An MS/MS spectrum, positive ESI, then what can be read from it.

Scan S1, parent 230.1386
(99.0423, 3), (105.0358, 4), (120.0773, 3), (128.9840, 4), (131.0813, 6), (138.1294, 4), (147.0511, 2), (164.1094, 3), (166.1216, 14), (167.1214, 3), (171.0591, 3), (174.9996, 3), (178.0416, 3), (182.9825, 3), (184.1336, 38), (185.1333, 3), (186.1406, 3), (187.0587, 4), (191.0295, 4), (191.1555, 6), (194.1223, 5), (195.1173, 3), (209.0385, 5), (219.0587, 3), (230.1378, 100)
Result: Ion formula C11H20NO4+; adduct and structure open. Class: Carboxylic acids and derivatives. RT = 46 s.
Candidates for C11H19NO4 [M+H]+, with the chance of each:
  4-butan-2-yl-3-(carboxymethyl)pyrrolidine-2-carboxylic acid, CCC(C)C1CNC(C(=O)O)C1CC(=O)O (0.13)
  not listed (0.87)
Fragment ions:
  m/z 166.1216 C10H16NO+ (loss of CH2O2 + H2O)
  m/z 184.1336 C10H18NO2+ (loss of CH2O2)
  m/z 230.1378 C11H20NO4+ (precursor)

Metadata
Sample origin: Homo sapiens
Acquired on: maXis
Preparation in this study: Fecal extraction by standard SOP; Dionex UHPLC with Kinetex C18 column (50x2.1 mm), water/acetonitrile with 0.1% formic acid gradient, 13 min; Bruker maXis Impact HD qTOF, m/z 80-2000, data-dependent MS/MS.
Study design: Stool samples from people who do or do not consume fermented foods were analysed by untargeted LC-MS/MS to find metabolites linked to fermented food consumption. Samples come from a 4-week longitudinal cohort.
Run details: material: feces
Dataset: Danone fermentation study
Repository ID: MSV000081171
